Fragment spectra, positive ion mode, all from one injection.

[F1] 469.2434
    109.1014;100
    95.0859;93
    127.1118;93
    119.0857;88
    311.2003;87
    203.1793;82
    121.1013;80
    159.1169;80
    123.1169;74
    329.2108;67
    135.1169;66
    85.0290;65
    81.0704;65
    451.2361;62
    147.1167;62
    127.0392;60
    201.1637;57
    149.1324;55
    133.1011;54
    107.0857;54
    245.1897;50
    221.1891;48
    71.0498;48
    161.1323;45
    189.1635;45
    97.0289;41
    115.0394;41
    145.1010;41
Ion formula probably C24H37O9+. Retention time: 331 s.
Assigned peaks: 71.0498 = C4H7O+; 81.0704 = C6H9+; 85.0290 = C4H5O2+; 95.0859 = C7H11+; 97.0289 = C5H5O2+; 107.0857 = C8H11+; 109.1014 = C8H13+; 115.0394 = C5H7O3+; 119.0857 = C9H11+; 121.1013 = C9H13+; 123.1169 = C9H15+; 127.0392 = C6H7O3+; 127.1118 = C8H15O+; 133.1011 = C10H13+; 135.1169 = C10H15+; 145.1010 = C11H13+; 147.1167 = C11H15+; 149.1324 = C11H17+; 159.1169 = C12H15+; 161.1323 = C12H17+; 189.1635 = C14H21+; 201.1637 = C15H21+; 203.1793 = C15H23+; 221.1891 = C15H25O+; 245.1897 = C17H25O+; 311.2003 = C21H27O2+; 329.2108 = C21H29O3+

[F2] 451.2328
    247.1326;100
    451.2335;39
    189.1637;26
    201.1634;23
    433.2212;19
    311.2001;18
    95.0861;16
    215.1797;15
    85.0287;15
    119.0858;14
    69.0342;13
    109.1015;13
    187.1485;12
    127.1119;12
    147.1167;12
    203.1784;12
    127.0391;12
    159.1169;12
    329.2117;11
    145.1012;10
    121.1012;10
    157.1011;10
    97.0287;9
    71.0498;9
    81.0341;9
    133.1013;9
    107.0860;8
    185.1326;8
Ion formula probably C24H35O8+. Retention time: 331 s.
Assigned peaks: 69.0342 = C4H5O+; 71.0498 = C4H7O+; 81.0341 = C5H5O+; 85.0287 = C4H5O2+; 95.0861 = C7H11+; 97.0287 = C5H5O2+; 107.0860 = C8H11+; 109.1015 = C8H13+; 119.0858 = C9H11+; 121.1012 = C9H13+; 127.0391 = C6H7O3+; 127.1119 = C8H15O+; 133.1013 = C10H13+; 145.1012 = C11H13+; 147.1167 = C11H15+; 157.1011 = C12H13+; 159.1169 = C12H15+; 185.1326 = C14H17+; 187.1485 = C14H19+; 189.1637 = C14H21+; 201.1634 = C15H21+; 215.1797 = C16H23+; 247.1326 = C15H19O3+; 311.2001 = C21H27O2+; 329.2117 = C21H29O3+; 433.2212 = C24H33O7+ loss of H2O; 451.2335 = C24H35O8+ precursor

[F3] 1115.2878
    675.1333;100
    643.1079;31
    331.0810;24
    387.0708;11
Unknown. Retention time: 333 s.

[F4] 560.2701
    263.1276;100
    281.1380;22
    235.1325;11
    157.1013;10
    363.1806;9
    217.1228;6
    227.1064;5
C26H42NO12+; most likely C26H38O12 as [M+NH4]+. No structure assigned. Retention time: 334 s.
Assigned peaks: 157.1013 = C12H13+; 217.1228 = C14H17O2+; 227.1064 = C15H15O2+; 235.1325 = C14H19O3+; 263.1276 = C15H19O4+; 281.1380 = C15H21O5+; 363.1806 = C20H27O6+
Chance of each structure for C26H38O12 [M+NH4]+: C=C1C(O)C(O)C(OC(=O)C(C)=CC)C2(C)CCC3C(OC(=O)C3(C)OC3OC(CO)C(O)C(O)C3O)C12, p=0.30; other, p=0.70

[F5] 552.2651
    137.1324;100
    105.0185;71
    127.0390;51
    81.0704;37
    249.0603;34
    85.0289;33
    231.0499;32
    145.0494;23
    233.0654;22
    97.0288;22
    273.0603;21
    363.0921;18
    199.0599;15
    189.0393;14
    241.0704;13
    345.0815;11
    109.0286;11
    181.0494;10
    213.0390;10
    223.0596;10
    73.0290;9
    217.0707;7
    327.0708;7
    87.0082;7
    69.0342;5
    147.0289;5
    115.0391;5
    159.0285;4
C24H42NO13+; most likely C24H38O13 as [M+NH4]+. No structure assigned. Retention time: 335 s.
Assigned peaks: 69.0342 = C4H5O+; 73.0290 = C3H5O2+; 81.0704 = C6H9+; 85.0289 = C4H5O2+; 87.0082 = C3H3O3+; 97.0288 = C5H5O2+; 105.0185 = C3H5O4+; 109.0286 = C6H5O2+; 115.0391 = C5H7O3+; 127.0390 = C6H7O3+; 137.1324 = C10H17+; 145.0494 = C6H9O4+; 147.0289 = C5H7O5+; 159.0285 = C6H7O5+; 181.0494 = C9H9O4+; 189.0393 = C7H9O6+; 199.0599 = C9H11O5+; 213.0390 = C9H9O6+; 217.0707 = C9H13O6+; 223.0596 = C11H11O5+; 231.0499 = C9H11O7+; 233.0654 = C9H13O7+; 241.0704 = C11H13O6+; 249.0603 = C9H13O8+; 273.0603 = C11H13O8+; 363.0921 = C14H19O11+

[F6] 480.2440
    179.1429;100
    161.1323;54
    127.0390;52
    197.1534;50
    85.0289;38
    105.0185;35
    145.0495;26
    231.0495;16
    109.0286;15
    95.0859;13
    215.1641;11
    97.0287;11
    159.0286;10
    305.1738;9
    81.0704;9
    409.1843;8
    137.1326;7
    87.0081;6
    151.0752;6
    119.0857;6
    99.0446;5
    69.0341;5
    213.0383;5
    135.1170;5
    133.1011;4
C21H38NO11+; most likely C21H34O11 as [M+NH4]+. No structure assigned. Retention time: 341 s.
Assigned peaks: 69.0341 = C4H5O+; 81.0704 = C6H9+; 85.0289 = C4H5O2+; 87.0081 = C3H3O3+; 95.0859 = C7H11+; 97.0287 = C5H5O2+; 99.0446 = C5H7O2+; 105.0185 = C3H5O4+; 109.0286 = C6H5O2+; 119.0857 = C9H11+; 127.0390 = C6H7O3+; 133.1011 = C10H13+; 135.1170 = C10H15+; 137.1326 = C10H17+; 145.0495 = C6H9O4+; 151.0752 = C9H11O2+; 159.0286 = C6H7O5+; 161.1323 = C12H17+; 179.1429 = C12H19O+; 197.1534 = C12H21O2+; 215.1641 = C12H23O3+; 231.0495 = C9H11O7+; 305.1738 = C18H25O4+; 409.1843 = C21H29O8+ loss of H9NO3

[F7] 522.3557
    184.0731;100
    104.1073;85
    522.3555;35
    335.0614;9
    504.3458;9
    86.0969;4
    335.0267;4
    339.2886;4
[M+H]+ of LPC 18:1, C26H52NO7P (rule-based lipid annotation). Retention time: 388 s.
Assigned peaks: 86.0969 = C5H12N+; 104.1073 = C5H14NO+; 184.0731 = C5H15NO4P+; 339.2886 = C21H39O3+; 504.3458 = C26H51NO6P+ loss of H2O; 522.3555 = C26H53NO7P+ precursor

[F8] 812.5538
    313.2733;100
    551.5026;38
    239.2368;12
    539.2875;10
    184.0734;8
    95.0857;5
Lipid: SQDG 16:0_16:0 (C41H78O12S, [M+NH4]+). The spectrum gives chain length, not branching or attachment site. Retention time: 435 s.
Assigned peaks: 95.0857 = C7H11+; 239.2368 = C16H31O+; 313.2733 = C19H37O3+; 539.2875 = C25H47O10S+; 551.5026 = C35H67O4+

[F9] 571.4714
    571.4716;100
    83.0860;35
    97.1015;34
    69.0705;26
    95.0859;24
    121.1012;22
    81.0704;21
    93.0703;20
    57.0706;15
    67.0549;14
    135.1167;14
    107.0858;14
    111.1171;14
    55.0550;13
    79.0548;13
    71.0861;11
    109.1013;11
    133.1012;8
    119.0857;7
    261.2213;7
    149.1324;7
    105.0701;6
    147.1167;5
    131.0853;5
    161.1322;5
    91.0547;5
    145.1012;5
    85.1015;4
Ion formula C37H63O4+; adduct and structure open. Class: Glycerolipids. Retention time: 436 s.
Assigned peaks: 55.0550 = C4H7+; 57.0706 = C4H9+; 67.0549 = C5H7+; 69.0705 = C5H9+; 71.0861 = C5H11+; 79.0548 = C6H7+; 81.0704 = C6H9+; 83.0860 = C6H11+; 85.1015 = C6H13+; 91.0547 = C7H7+; 93.0703 = C7H9+; 95.0859 = C7H11+; 97.1015 = C7H13+; 105.0701 = C8H9+; 107.0858 = C8H11+; 109.1013 = C8H13+; 111.1171 = C8H15+; 119.0857 = C9H11+; 121.1012 = C9H13+; 131.0853 = C10H11+; 133.1012 = C10H13+; 135.1167 = C10H15+; 145.1012 = C11H13+; 147.1167 = C11H15+; 149.1324 = C11H17+; 161.1322 = C12H17+; 261.2213 = C18H29O+; 571.4716 = C37H63O4+ precursor

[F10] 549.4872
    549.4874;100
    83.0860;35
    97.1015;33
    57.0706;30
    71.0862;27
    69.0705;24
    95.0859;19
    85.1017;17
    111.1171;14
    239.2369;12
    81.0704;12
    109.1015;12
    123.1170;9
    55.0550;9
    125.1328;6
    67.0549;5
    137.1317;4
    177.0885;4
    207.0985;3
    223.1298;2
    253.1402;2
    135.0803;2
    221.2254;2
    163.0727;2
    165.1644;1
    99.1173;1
Ion formula C35H65O4+; adduct and structure open. Retention time: 442 s.
Assigned peaks: 55.0550 = C4H7+; 57.0706 = C4H9+; 67.0549 = C5H7+; 69.0705 = C5H9+; 71.0862 = C5H11+; 81.0704 = C6H9+; 83.0860 = C6H11+; 85.1017 = C6H13+; 95.0859 = C7H11+; 97.1015 = C7H13+; 99.1173 = C7H15+; 109.1015 = C8H13+; 111.1171 = C8H15+; 123.1170 = C9H15+; 125.1328 = C9H17+; 135.0803 = C9H11O+; 137.1317 = C10H17+; 165.1644 = C12H21+; 239.2369 = C16H31O+; 549.4874 = C35H65O4+ precursor

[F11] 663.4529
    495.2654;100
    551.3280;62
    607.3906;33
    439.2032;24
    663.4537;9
Tris(2,4-di-tert-butylphenyl)phosphate, C42H63O4P, [M+H]+, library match (level 2). SMILES CC(C)(C)c1ccc(OP(=O)(Oc2ccc(C(C)(C)C)cc2C(C)(C)C)Oc2ccc(C(C)(C)C)cc2C(C)(C)C)c(C(C)(C)C)c1. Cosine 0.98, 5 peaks. Retention time: 470 s.
Assigned peaks: 439.2032 = C26H32O4P+; 495.2654 = C30H40O4P+; 551.3280 = C34H48O4P+; 607.3906 = C38H56O4P+ loss of C4H8; 663.4537 = C42H64O4P+ precursor

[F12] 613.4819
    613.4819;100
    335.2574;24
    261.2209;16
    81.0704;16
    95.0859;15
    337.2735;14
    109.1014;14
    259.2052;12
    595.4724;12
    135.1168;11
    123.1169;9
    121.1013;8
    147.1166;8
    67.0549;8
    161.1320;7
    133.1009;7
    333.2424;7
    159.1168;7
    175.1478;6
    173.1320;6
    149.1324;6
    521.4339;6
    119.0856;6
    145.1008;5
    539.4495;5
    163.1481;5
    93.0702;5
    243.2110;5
Ion formula C39H65O5+; adduct and structure open. Retention time: 503 s.
Assigned peaks: 67.0549 = C5H7+; 81.0704 = C6H9+; 93.0702 = C7H9+; 95.0859 = C7H11+; 109.1014 = C8H13+; 119.0856 = C9H11+; 121.1013 = C9H13+; 123.1169 = C9H15+; 133.1009 = C10H13+; 135.1168 = C10H15+; 145.1008 = C11H13+; 147.1166 = C11H15+; 149.1324 = C11H17+; 159.1168 = C12H15+; 161.1320 = C12H17+; 163.1481 = C12H19+; 173.1320 = C13H17+; 175.1478 = C13H19+; 243.2110 = C18H27+; 259.2052 = C18H27O+; 261.2209 = C18H29O+; 333.2424 = C21H33O3+; 335.2574 = C21H35O3+; 337.2735 = C21H37O3+; 521.4339 = C36H57O2+ loss of C3H8O3; 595.4724 = C39H63O4+ loss of H2O; 613.4819 = C39H65O5+ precursor

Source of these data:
Species: Tetraneuris herbacea
Mass spectrometer: Orbitrap Fusion
Study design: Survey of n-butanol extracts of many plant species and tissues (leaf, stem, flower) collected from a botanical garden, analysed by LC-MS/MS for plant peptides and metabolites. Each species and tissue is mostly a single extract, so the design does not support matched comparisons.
Material: leaf
Setting: botanical garden, adult live plants
Study: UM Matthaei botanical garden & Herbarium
Tags: Plant peptides
Accession: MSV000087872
